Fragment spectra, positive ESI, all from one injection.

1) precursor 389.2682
strong (>30%): 133.1013 [C10H13+] 335.2372 [C24H31O+ loss of 3 H2O] 353.2456 [C24H33O2+ loss of 2 H2O] 355.2622 371.2573 [C24H35O3+ loss of H2O] 373.2730 389.2684 [precursor]
medium (5-30%): 145.1004 [C11H13+] 159.1150 161.1313 [C12H17+] 195.1363 [C12H19O2+] 337.2553 343.2619 [C23H35O2+ loss of CH2O2] 372.2636
Interpretation: The ion is C24H37O4+. Class: Steroids and steroid derivatives. It comes off at 5.2 min.

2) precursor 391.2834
strong (>30%): 355.2621 [C24H35O2+ loss of 2 H2O] 373.2738 [C24H37O3+ loss of H2O] 391.2836 [precursor]
medium (5-30%): 147.1166 [C11H15+] 159.1159 [C12H15+] 161.1326 [C12H17+] 201.1637 [C15H21+] 215.1803 309.2598 327.2669 [C23H35O+ loss of CH2O2 + H2O] 328.2719 337.2516 [C24H33O+ loss of 3 H2O] 356.2659 374.2766
Interpretation: The ion is C24H39O4+. Class: Steroids and steroid derivatives. It comes off at 5.9 min.

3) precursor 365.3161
strong (>30%): 347.3046 [C22H39N2O+ loss of H2O]
medium (5-30%): 89.1102 131.0721 135.1171 [C10H15+] 175.1209 217.1971 291.2828 330.2812 348.3091 363.2183
weak (<5%): 175.1486 231.0962 309.2738 357.8287
Interpretation: The ion is C22H41N2O2+. It comes off at 5.6 min.

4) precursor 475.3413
strong (>30%): 177.1632 [C13H21+] 457.3308 [C29H45O4+ loss of H2O]
medium (5-30%): 145.1007 [C11H13+] 149.1329 [C11H17+] 173.1310 [C13H17+] 178.1658 187.1470 [C14H19+] 189.1644 199.1480 [C15H19+] 203.1778 [C15H23+] 439.3197 [C29H43O3+ loss of 2 H2O] 458.3380 473.3240 475.3447 [precursor]
Interpretation: The ion is C29H47O5+. It comes off at 5.1 min.

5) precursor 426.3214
strong (>30%): 355.2626 [C24H35O2+ loss of H9NO3] 373.2741 [C24H37O3+ loss of 2 H2O + NH3]
medium (5-30%): 119.0835 159.1166 [C12H15+] 173.1311 [C13H17+] 185.1291 356.2639 357.2765 374.2759 375.2837 391.2820 [C24H39O4+ loss of H2O + NH3] 424.3038 426.3224 [precursor]
weak (<5%): 245.1527
Interpretation: C24H40O5, [M+NH4]+: cholic acid or an isomer (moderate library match). CC(CCC(=O)O)C1CCC2C3C(O)CC4CC(O)CCC4(C)C3CC(O)C12C. (Steroids and steroid derivatives). It comes off at 5.6 min.

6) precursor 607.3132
strong (>30%): 464.2179 465.2287 [C31H31NO3+•] 589.3010 [C33H41N4O6+ loss of H2O] 590.3049 607.3137 [precursor]
medium (5-30%): 166.0850 [C9H12NO2+] 299.1391 [C17H19N2O3+] 301.1553 [C20H19N3+•] 333.1842 [C23H25O2+] 346.1914 405.2089 406.2082 [C21H30N2O6+•] 422.2355 [C29H30N2O+•] 466.2339
Interpretation: Likely formula C33H42N4O7 ([M+H]+, ion C33H43N4O7+). Class: Tetrapyrroles and derivatives. It comes off at 4.9 min.

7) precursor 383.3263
strong (>30%): 365.3154 [C22H41N2O2+ loss of H2O]
medium (5-30%): 348.2880 [C22H38NO2+ loss of H2O + NH3] 366.3168 383.3280 [precursor]
weak (<5%): 121.1010 349.2919 367.3224
Interpretation: Likely formula C22H42N2O3 ([M+H]+, ion C22H43N2O3+). It comes off at 5.1 min.

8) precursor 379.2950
strong (>30%): 361.2841 [C22H37N2O2+ loss of H2O] 379.2951 [precursor]
medium (5-30%): 273.1844 344.2568 [C22H34NO2+ loss of H2O + NH3] 362.2866
weak (<5%): 147.0802 [C10H11O+] 151.0756 [C9H11O2+] 163.0753 [C10H11O2+] 175.0739 [C11H11O2+] 175.1107 [C12H15O+] 245.1897 [C17H25O+] 290.2107 [C18H28NO2+ loss of C4H11NO] 341.2480 345.2593
Interpretation: Likely formula C22H38N2O3 ([M+H]+, ion C22H39N2O3+). It comes off at 5.0 min.

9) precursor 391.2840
strong (>30%): 355.2624 [C24H35O2+ loss of 2 H2O] 373.2740 [C24H37O3+ loss of H2O]
medium (5-30%): 119.0855 [C9H11+] 133.0993 147.1171 [C11H15+] 159.1156 [C12H15+] 161.1318 [C12H17+] 207.1372 [C13H19O2+] 245.1557 247.1678 [C16H23O2+] 337.2513 [C24H33O+ loss of 3 H2O] 356.2629 374.2768 391.2833 [precursor]
Interpretation: The ion is C24H39O4+. Class: Steroids and steroid derivatives. It comes off at 4.8 min.

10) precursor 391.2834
strong (>30%): 355.2614 [C24H35O2+ loss of 2 H2O] 373.2725 [C24H37O3+ loss of H2O]
medium (5-30%): 121.1000 [C9H13+] 135.1179 147.1174 173.1357 199.1467 [C15H19+] 213.1596 223.1473 237.1485 [C14H21O3+] 337.2425 356.2651 374.2743 389.2671
Interpretation: The ion is C24H39O4+. Class: Steroids and steroid derivatives. It comes off at 5.6 min.

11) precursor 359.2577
strong (>30%): 341.2473 [C23H33O2+ loss of H2O] 359.2561 [precursor]
medium (5-30%): 171.1191 199.1459 213.1598 239.1788 [C18H23+] 281.2249 [C21H29+ loss of C2H6O3] 323.2375 342.2526 357.2781
weak (<5%): 159.1179 213.1298 231.1344 305.2201
Interpretation: The ion is C23H35O3+. Class: Steroids and steroid derivatives. It comes off at 5.1 min.
Chance of each structure for C23H38O5 [M+H-2H2O]+: Noravicholic acid, CC(CC(=O)O)C1C(O)CC2C3C(O)CC4CC(O)CCC4(C)C3CCC21C 10%; Norcholic acid, CC(CC(=O)O)C1CCC2C3C(O)CC4CC(O)CCC4(C)C3CC(O)C12C 6%; other 84%

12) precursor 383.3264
strong (>30%): 348.2892 [C22H38NO2+ loss of H2O + NH3] 365.3163 [C22H41N2O2+ loss of H2O] 383.3270 [precursor]
medium (5-30%): 349.2935 366.3187
Interpretation: Likely formula C22H42N2O3 ([M+H]+, ion C22H43N2O3+). It comes off at 5.1 min.

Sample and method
Species: Mus musculus
MS platform: Bruker impact HD (Q-TOF)
Study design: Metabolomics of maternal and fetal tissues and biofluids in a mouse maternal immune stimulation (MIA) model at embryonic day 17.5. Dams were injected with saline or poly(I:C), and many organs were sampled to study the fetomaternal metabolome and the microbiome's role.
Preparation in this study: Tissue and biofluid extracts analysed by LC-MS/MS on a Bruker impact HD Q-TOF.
Time: embryonic day 17.5
Data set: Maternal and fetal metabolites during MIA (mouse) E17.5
